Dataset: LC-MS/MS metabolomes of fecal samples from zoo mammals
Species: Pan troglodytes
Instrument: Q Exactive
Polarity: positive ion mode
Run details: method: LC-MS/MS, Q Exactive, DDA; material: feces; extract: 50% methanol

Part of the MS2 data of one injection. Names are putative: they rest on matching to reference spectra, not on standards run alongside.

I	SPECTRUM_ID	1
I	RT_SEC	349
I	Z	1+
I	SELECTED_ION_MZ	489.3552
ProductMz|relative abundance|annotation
205.158|100.0|C14H21O+
201.164|81.6|C15H21+
189.163|55.6|C14H21+
187.147|44.2|C14H19+
407.331|38.8|C29H43O+ (loss of CH6O4)
219.174|37.8|C15H23O+
203.179|24.6|
159.117|20.4|C12H15+
109.101|13.0|C8H13+
177.164|12.2|C13H21+
161.132|11.4|C12H17+
145.101|11.4|C11H13+
223.169|11.0|
173.132|9.5|C13H17+
207.173|8.8|C14H23O+
107.086|8.8|C8H11+
453.339|8.6|
191.179|8.5|C14H23+
135.117|8.5|C10H15+
121.101|7.8|C9H13+
95.086|7.7|
425.340|6.7|C29H45O2+ (loss of CH2O2 + H2O)
213.164|6.7|C16H21+
247.170|6.2|
163.148|6.1|
119.085|5.9|C9H11+
165.128|5.8|
147.116|5.6|C11H15+
183.117|5.6|
295.149|5.6|
133.101|5.5|C10H13+
91.886|4.7|
$$$$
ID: C30H48O5, [M+H]+: euscaphic acid or an isomer (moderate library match). CC1CCC2(C(=O)O)CCC3(C)C(=CCC4C5(C)CC(O)C(O)C(C)(C)C5CCC43C)C2C1(C)O Could also be arjunic acid (CC1(C)CCC2(C(=O)O)CCC3(C)C(=CCC4C5(C)CC(O)C(O)C(C)(C)C5CCC43C)C2C1O).

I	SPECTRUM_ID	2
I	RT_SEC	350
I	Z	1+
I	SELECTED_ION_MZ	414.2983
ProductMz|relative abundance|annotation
339.267|100.0|C24H35O+ (loss of C2H5NO2)
76.039|88.8|C2H6NO2+
321.257|82.2|C24H33+ (loss of C2H7NO3)
414.299|70.3|C26H40NO3+ precursor
215.179|56.8|C16H23+
158.081|52.6|C7H12NO3+
229.159|42.5|C16H21O+
211.148|40.7|C16H19+
135.117|36.8|C10H15+
161.132|33.5|C12H17+
147.117|32.7|C11H15+
149.133|32.3|C11H17+
201.163|31.9|C15H21+
107.085|30.8|C8H11+
109.101|25.3|C8H13+
229.194|24.4|
203.143|23.7|C14H19O+
121.101|23.4|C9H13+
225.164|22.5|C17H21+
177.127|21.8|C12H17O+
133.101|20.2|C10H13+
227.180|20.2|C17H23+
243.174|20.1|C17H23O+
175.148|19.9|C13H19+
95.085|19.9|C7H11+
81.070|18.8|C6H9+
159.117|18.6|C12H15+
213.164|17.7|C16H21+
243.210|17.4|C18H27+
231.174|16.7|C16H23O+
119.086|15.7|C9H11+
239.179|15.3|C18H23+
199.148|14.7|C15H19+
241.195|14.2|C18H25+
187.148|14.0|C14H19+
173.132|13.6|C13H17+
$$$$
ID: Ion formula C26H40NO3+; adduct and structure open. May be an in-source fragment. (p = 1.00)

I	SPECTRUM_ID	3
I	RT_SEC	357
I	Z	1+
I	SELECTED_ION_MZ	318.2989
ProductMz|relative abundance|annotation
318.300|100.0|C18H40NO3+ precursor
270.279|34.4|C17H36NO+ (loss of CH4O2)
122.081|10.0|C4H12NO3+
74.060|6.5|C3H8NO+
58.065|3.4|C3H8N+
300.289|3.1|C18H38NO2+ (loss of H2O)
56.050|3.0|C3H6N+
118.086|2.9|C5H12NO2+
88.076|2.8|C4H10NO+
71.086|1.8|C5H11+
57.070|1.7|C4H9+
60.045|1.6|C2H6NO+
95.086|1.3|
86.060|1.3|
220.905|1.1|
179.070|1.1|
85.101|1.0|
$$$$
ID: Ion formula C18H40NO3+; adduct and structure open. Likely class: Organonitrogen compounds. (p = 0.98)

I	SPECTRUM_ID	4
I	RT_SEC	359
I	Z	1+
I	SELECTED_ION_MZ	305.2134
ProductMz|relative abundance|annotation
287.204|100.0|C16H31O2S+ (loss of H2O)
69.070|21.3|C5H9+
83.085|19.8|C6H11+
97.101|18.2|C7H13+
61.011|11.9|C2H5S+
109.101|11.8|C8H13+
81.070|11.6|C6H9+
149.096|11.5|C10H13O+
259.208|11.3|C15H31OS+ (loss of CH2O2)
95.085|9.7|C7H11+
55.054|7.5|C4H7+
121.101|7.0|C9H13+
57.070|6.8|C4H9+
135.117|6.7|C10H15+
111.117|6.4|C8H15+
123.117|6.0|C9H15+
107.085|5.7|C8H11+
113.060|5.6|C6H9O2+
147.080|5.6|
93.070|4.9|C7H9+
305.209|4.8|
67.054|4.7|C5H7+
75.026|4.5|C3H7S+
147.117|4.4|C11H15+
119.085|4.1|C9H11+
203.179|2.2|
269.192|2.1|
89.042|2.0|
$$$$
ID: Likely formula C16H32O3S ([M+H]+, ion C16H33O3S+). (p = 0.95)

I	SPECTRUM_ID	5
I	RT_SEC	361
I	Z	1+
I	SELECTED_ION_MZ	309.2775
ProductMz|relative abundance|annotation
95.085|100.0|C7H11+
81.070|86.8|C6H9+
109.101|61.4|C8H13+
85.065|35.4|C5H9O+
99.080|34.5|C6H11O+
163.148|33.1|C12H19+
123.117|30.3|C9H15+
107.085|30.2|C8H11+
121.101|29.2|C9H13+
149.133|24.9|C11H17+
69.070|24.5|C5H9+
135.117|22.2|C10H15+
113.096|18.6|C7H13O+
83.086|17.4|C6H11+
93.070|16.7|C7H9+
67.054|15.7|C5H7+
309.279|14.5|C20H37O2+ precursor
97.101|14.0|C7H13+
137.133|11.2|C10H17+
177.164|10.0|C13H21+
291.268|9.4|C20H35O+ (loss of H2O)
133.101|9.1|C10H13+
119.086|9.0|C9H11+
161.133|8.8|C12H17+
55.055|8.7|C4H7+
221.906|7.3|
111.117|6.6|C8H15+
147.117|3.7|
57.070|3.5|
175.148|3.0|
189.163|2.9|
220.907|2.8|
191.180|2.6|
113.071|2.6|
79.054|2.5|
209.188|2.5|
$$$$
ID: Ion formula C20H37O2+; adduct and structure open. Likely class: Fatty Acyls. (p = 1.00)

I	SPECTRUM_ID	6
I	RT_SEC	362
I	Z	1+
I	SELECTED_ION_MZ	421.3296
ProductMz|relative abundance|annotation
367.299|100.0|C26H39O+ (loss of 3 H2O)
385.310|71.4|C26H41O2+ (loss of 2 H2O)
95.086|45.9|C7H11+
215.179|43.8|C16H23+
171.138|31.7|C10H19O2+
109.101|30.5|C8H13+
349.289|28.5|C26H37+ (loss of H8O4)
201.164|15.4|C15H21+
241.194|14.0|
187.148|12.5|C14H19+
149.132|11.7|C11H17+
135.117|11.5|C10H15+
113.096|11.4|C7H13O+
133.101|11.4|C10H13+
147.117|10.8|C11H15+
267.211|10.1|
145.102|9.7|C11H13+
199.148|9.1|C15H19+
99.081|8.8|C6H11O+
151.113|8.6|C10H15O+
161.132|8.3|C12H17+
271.205|7.9|
350.666|7.8|
362.282|7.7|
81.070|7.4|C6H9+
123.117|7.4|C9H15+
357.222|6.9|
173.005|6.7|
125.096|6.1|C8H13O+
$$$$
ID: Ion formula C26H45O4+; adduct and structure open. Likely class: Steroids and steroid derivatives. (p = 0.99).
Candidates, with the chance of each: Certonardosterol h, CC(C=CC(C)C1CC(O)C2C3CC(O)C4CC(O)CCC4(C)C3CCC12C)CO as [M+H]+: 0.06; CC(CCC(O)CCO)C1CCC2C3C(O)CC4CC(O)CCC4(C)C3CC(O)C12C as [M+H-H2O]+: 0.04; CC(=O)CCC(C)C1CCC2C3C(O)CC4(C)CC(O)CCC4(C)C3CC(O)C12C as [M+H]+: 0.03; not listed: 0.87

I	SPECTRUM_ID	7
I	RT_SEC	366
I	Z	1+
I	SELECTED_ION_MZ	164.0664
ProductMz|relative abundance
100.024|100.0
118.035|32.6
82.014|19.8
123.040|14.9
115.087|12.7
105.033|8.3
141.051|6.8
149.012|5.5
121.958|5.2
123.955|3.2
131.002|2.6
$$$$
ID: Unknown.

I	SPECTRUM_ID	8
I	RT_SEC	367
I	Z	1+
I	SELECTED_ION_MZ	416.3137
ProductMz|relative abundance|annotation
357.279|100.0|C24H37O2+ (loss of C2H5NO)
135.117|66.0|C10H15+
161.132|27.6|C12H17+
339.267|25.6|C24H35O+ (loss of C2H7NO2)
147.117|24.9|C11H15+
121.101|22.3|C9H13+
109.101|19.4|C8H13+
175.149|17.9|C13H19+
107.085|14.8|C8H11+
95.086|14.2|C7H11+
149.133|14.1|C11H17+
321.257|13.9|C24H33+ (loss of C2H9NO3)
247.169|12.8|C16H23O2+
261.184|12.8|
235.169|12.3|C15H23O2+
81.070|12.2|C6H9+
221.154|12.0|C14H21O2+
219.174|11.8|C15H23O+
201.164|11.4|C15H21+
215.180|11.1|C16H23+
123.117|10.9|C9H15+
195.138|10.8|C12H19O2+
189.163|10.7|C14H21+
163.148|10.4|C12H19+
133.101|10.4|C10H13+
397.309|10.2|
119.086|5.4|C9H11+
203.179|5.3|C15H23+
257.226|5.3|C19H29+
223.169|5.3|C14H23O2+
225.164|5.1|C17H21+
255.211|4.8|C19H27+
181.123|4.5|C11H17O2+
209.154|4.4|C13H21O2+
167.107|4.4|C10H15O2+
275.200|4.3|C18H27O2+
$$$$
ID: Ion formula C26H42NO3+; adduct and structure open. Likely class: Steroids and steroid derivatives. (p = 0.96)

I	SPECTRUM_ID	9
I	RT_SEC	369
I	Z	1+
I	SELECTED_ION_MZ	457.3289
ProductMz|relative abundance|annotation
203.180|100.0|C15H23+
189.164|52.3|C14H21+
457.328|33.6|C29H45O4+ precursor
149.132|32.3|C11H17+
187.148|31.7|C14H19+
95.085|27.1|C7H11+
175.148|27.0|C13H19+
163.148|26.3|C12H19+
177.164|25.9|C13H21+
161.133|22.7|C12H17+
109.101|19.6|C8H13+
147.117|12.6|C11H15+
173.133|12.4|C13H17+
121.101|12.0|C9H13+
159.117|10.2|C12H15+
107.086|9.6|C8H11+
135.117|8.9|C10H15+
119.085|8.6|C9H11+
163.112|7.8|C11H15O+
201.164|7.7|C15H21+
205.122|6.8|C13H17O2+
189.127|6.7|C13H17O+
145.101|6.6|C11H13+
437.302|6.5|
365.451|6.4|
393.313|6.4|
191.142|6.3|C13H19O+
338.788|6.3|
383.329|6.3|
207.139|6.3|
149.096|6.2|C10H13O+
137.059|6.1|C8H9O2+
81.070|5.7|C6H9+
431.136|5.5|
101.095|5.0|C6H13O+
111.117|4.8|C8H15+
$$$$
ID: Likely formula C29H44O4 ([M+H]+, ion C29H45O4+). (p = 0.83)

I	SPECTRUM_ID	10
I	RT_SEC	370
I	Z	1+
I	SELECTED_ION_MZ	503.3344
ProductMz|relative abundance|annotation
203.179|100.0|C15H23+
173.133|19.6|C13H17+
163.148|11.3|C12H19+
457.331|9.7|C29H45O4+ (loss of CH2O2)
177.163|8.8|C13H21+
439.321|8.3|C29H43O3+ (loss of CH2O2 + H2O)
95.086|8.0|C7H11+
175.148|7.8|C13H19+
189.164|7.1|C14H21+
191.143|6.9|C13H19O+
191.179|6.9|C14H23+
161.133|6.1|
109.915|5.9|
310.042|5.8|
199.149|5.7|C15H19+
105.070|5.5|C8H9+
149.132|5.4|C11H17+
297.141|5.2|
68.902|4.7|
77.935|4.6|
50.940|3.9|
$$$$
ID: Ion formula C30H47O6+; adduct and structure open. (p = 1.00)

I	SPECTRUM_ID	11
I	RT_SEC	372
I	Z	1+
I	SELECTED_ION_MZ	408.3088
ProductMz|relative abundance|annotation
309.257|100.0|C23H33+ (loss of CH9NO4)
355.263|66.7|C24H35O2+ (loss of 2 H2O + NH3)
373.274|27.6|C24H37O3+ (loss of H2O + NH3)
337.251|24.3|C24H33O+ (loss of H9NO3)
145.101|21.3|C11H13+
205.159|15.9|C14H21O+
201.164|14.1|C15H21+
187.148|10.7|C14H19+
215.179|8.8|C16H23+
319.242|6.9|C24H31+ (loss of H11NO4)
173.133|6.6|C13H17+
95.086|4.3|C7H11+
149.133|4.0|C11H17+
121.101|3.7|
327.267|3.7|
206.162|3.6|
177.164|3.5|
355.221|3.5|
107.085|3.4|
175.148|3.1|
213.164|3.1|
245.154|3.0|
147.116|2.9|
199.147|2.8|
159.117|2.7|
189.163|2.5|
203.178|2.4|
135.117|2.4|
119.085|2.3|
355.307|2.2|
188.152|2.2|
161.133|2.1|
81.070|2.1|
$$$$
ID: Ion formula C24H42NO4+; adduct and structure open. Likely class: Steroids and steroid derivatives. (p = 1.00)

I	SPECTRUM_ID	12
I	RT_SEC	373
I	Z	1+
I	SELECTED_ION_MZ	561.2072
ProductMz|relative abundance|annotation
301.104|100.0|C15H18NaO5+
561.209|73.2|C30H34NaO9+ precursor
283.094|61.4|C15H16NaO4+
$$$$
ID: Ion formula C30H34NaO9+; adduct and structure open. (p = 0.91).
Candidates for C30H34O9 [M+Na]+, with the chance of each: C=C(C(=O)OC1CC(=O)C(C2OC(=O)C(=C)C2CCC(C)=O)=C1C)C(C=C1C(=O)C=CC1(C)O)CCC(C)=O: 0.35; COc1ccc2c(c1CC(O)C(C)(C)O)OC1(C=C2)OC(Cc2c(OC)ccc3ccc(=O)oc23)C(C)(C)O1: 0.08; not listed: 0.57
